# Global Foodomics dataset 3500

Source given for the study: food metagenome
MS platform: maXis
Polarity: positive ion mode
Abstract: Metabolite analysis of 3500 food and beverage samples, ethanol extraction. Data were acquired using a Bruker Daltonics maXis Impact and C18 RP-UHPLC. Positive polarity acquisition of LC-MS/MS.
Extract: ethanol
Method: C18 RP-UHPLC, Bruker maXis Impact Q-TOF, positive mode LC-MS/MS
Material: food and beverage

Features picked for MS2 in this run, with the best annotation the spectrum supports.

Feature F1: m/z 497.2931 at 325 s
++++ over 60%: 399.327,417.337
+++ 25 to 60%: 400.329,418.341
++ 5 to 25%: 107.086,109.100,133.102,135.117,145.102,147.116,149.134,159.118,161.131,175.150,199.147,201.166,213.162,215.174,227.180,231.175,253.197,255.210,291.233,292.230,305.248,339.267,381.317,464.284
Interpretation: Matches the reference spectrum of CARP toxin. Formula C27H48O8S, ion [M+H-2H2O]+, structure CC(CCCC(CO)COS(=O)(=O)O)C1CCC2C3C(O)CC4CC(O)CCC4(C)C3CC(O)C12C. No standard was run, so an isomer is possible. (Lipids and lipid-like molecules / Steroids and steroid derivatives).
Peaks: 417.337: C27H45O3+ | 399.327: C27H43O2+ | 305.248: C20H33O2+ | 291.233: C19H31O2+ | 255.210: C19H27+ | 231.175: C16H23O+ | 227.180: C17H23+ | 199.147: C15H19+ | 149.134: C11H17+ | 145.102: C11H13+ | 135.117: C10H15+ | 133.102: C10H13+ | 107.086: C8H11+

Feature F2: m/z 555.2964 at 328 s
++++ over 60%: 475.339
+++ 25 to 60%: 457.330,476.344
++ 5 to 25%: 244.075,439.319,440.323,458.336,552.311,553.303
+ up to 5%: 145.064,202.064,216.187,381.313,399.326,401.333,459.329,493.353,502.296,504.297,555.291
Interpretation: C27H48NaO8S+; most likely C27H48O8S as [M+Na]+. No structure assigned. Class: Steroids and steroid derivatives.
Peaks: 555.291: C27H48NaO8S+ (precursor) | 475.339: C27H48NaO5+ | 457.330: C27H46NaO4+ | 381.313: C25H42NaO+

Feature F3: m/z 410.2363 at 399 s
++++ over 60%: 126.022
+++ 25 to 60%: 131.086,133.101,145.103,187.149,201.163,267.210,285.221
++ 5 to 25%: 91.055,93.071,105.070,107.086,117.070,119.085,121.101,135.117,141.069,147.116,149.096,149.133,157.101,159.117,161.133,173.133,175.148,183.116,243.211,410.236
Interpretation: FA 20:5 amide of taurine, C22H35NO4S, [M+H]+ (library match). (N-acyl amide).
Peaks: 410.236: C22H36NO4S+ (precursor) | 285.221: C20H29O+ | 267.210: C20H27+ | 243.211: C18H27+ | 201.163: C15H21+ | 187.149: C14H19+ | 183.116: C14H15+ | 175.148: C13H19+ | 173.133: C13H17+ | 161.133: C12H17+ | 159.117: C12H15+ | 157.101: C12H13+ | 149.133: C11H17+ | 149.096: C10H13O+ | 147.116: C11H15+ | 141.069: C11H9+ | 135.117: C10H15+ | 133.101: C10H13+ | 131.086: C10H11+ | 126.022: C2H8NO3S+ | 121.101: C9H13+ | 119.085: C9H11+ | 117.070: C9H9+ | 107.086: C8H11+ | 105.070: C8H9+ | 93.071: C7H9+ | 91.055: C7H7+

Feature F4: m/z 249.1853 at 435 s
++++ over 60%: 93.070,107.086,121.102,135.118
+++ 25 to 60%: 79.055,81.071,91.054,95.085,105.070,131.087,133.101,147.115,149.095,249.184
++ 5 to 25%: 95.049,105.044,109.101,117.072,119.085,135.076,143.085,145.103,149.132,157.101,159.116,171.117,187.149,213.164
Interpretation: Composition C16H25O2+; not identified further.
Peaks: 249.184: C16H25O2+ (precursor) | 213.164: C16H21+ | 187.149: C14H19+ | 171.117: C13H15+ | 149.132: C11H17+ | 135.118: C10H15+ | 133.101: C10H13+ | 121.102: C9H13+ | 119.085: C9H11+ | 109.101: C8H13+ | 107.086: C8H11+ | 105.070: C8H9+ | 95.085: C7H11+ | 95.049: C6H7O+ | 93.070: C7H9+ | 91.054: C7H7+ | 79.055: C6H7+

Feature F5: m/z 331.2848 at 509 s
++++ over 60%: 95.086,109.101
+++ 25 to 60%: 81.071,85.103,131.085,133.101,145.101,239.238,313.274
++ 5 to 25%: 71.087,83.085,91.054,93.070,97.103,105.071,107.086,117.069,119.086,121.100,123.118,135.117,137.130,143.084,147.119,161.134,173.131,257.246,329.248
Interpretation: Composition C19H39O4+; not identified further.
Peaks: 313.274: C19H37O3+ | 239.238: C16H31O+ | 145.101: C11H13+ | 135.117: C10H15+ | 133.101: C10H13+ | 131.085: C10H11+ | 119.086: C9H11+ | 109.101: C8H13+ | 107.086: C8H11+ | 105.071: C8H9+ | 95.086: C7H11+ | 93.070: C7H9+ | 91.054: C7H7+ | 83.085: C6H11+

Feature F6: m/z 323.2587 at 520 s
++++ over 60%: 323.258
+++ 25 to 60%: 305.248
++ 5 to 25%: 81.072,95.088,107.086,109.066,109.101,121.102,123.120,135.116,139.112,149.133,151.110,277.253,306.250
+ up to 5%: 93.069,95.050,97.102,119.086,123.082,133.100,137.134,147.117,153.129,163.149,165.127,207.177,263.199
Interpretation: C20H35O3+; most likely C20H34O3 as [M+H]+. No structure assigned.
Chance of each structure for C20H34O3 [M+H]+: CCCc1oc(CCCCCCCCCCC(=O)O)c(C)c1C 0.47 | CC1=C(CCC(C)CCCC(C)CC(=O)O)C(C)(C)CCC1=O 0.04 | something else 0.49
Peaks: 323.258: C20H35O3+ (precursor) | 305.248: C20H33O2+ | 277.253: C19H33O+ | 165.127: C11H17O+ | 149.133: C11H17+ | 147.117: C11H15+ | 139.112: C9H15O+ | 137.134: C10H17+ | 135.116: C10H15+ | 121.102: C9H13+ | 119.086: C9H11+ | 109.101: C8H13+ | 109.066: C7H9O+ | 107.086: C8H11+ | 97.102: C7H13+

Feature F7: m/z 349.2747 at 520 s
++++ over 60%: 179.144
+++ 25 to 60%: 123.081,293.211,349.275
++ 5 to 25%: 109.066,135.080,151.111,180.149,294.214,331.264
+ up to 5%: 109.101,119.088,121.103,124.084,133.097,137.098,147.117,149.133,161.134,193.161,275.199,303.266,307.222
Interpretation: Composition C22H37O3+; not identified further.
Peaks: 349.275: C22H37O3+ (precursor) | 331.264: C22H35O2+ | 293.211: C18H29O3+ | 179.144: C12H19O+ | 135.080: C9H11O+ | 123.081: C8H11O+ | 109.066: C7H9O+

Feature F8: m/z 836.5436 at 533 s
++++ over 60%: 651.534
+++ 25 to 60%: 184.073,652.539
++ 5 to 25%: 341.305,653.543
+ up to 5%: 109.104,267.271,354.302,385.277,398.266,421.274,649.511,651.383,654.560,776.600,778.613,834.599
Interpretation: phosphatidylserine; PS 40:6; C46H78NO10P; [M+H]+.
Peaks: 341.305: C21H41O3+

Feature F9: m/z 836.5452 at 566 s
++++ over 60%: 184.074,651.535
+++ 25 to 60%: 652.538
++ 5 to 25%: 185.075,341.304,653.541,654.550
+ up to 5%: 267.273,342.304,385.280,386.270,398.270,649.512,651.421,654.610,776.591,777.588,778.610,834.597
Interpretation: PS 40:6, C46H78NO10P, [M+H]+; phosphatidylserine by its class-specific fragments.
Peaks: 341.304: C21H41O3+

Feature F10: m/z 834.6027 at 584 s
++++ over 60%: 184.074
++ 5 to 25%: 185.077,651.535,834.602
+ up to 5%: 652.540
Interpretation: Fragments are those of a phosphatidylcholine. Mass fits PC 40:6, C48H84NO8P, as [M+H]+.
Peaks: 834.602: C48H85NO8P+ (precursor) | 184.074: C5H15NO4P+

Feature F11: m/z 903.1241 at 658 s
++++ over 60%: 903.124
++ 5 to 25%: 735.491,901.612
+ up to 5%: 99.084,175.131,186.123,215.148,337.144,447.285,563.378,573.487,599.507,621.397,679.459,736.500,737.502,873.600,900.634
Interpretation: No annotation.

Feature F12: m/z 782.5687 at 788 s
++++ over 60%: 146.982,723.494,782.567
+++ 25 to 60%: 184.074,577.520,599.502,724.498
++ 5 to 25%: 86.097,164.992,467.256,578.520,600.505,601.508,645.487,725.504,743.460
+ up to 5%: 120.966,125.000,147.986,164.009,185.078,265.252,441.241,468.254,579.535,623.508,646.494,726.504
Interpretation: [M+Na]+ of PC 34:1, C42H82NO8P.
Peaks: 782.567: C42H82NNaO8P+ (precursor) | 723.494: C39H73NaO8P+ | 164.009: C2H8NNaO4P+ | 146.982: C2H5NaO4P+ | 86.097: C5H12N+
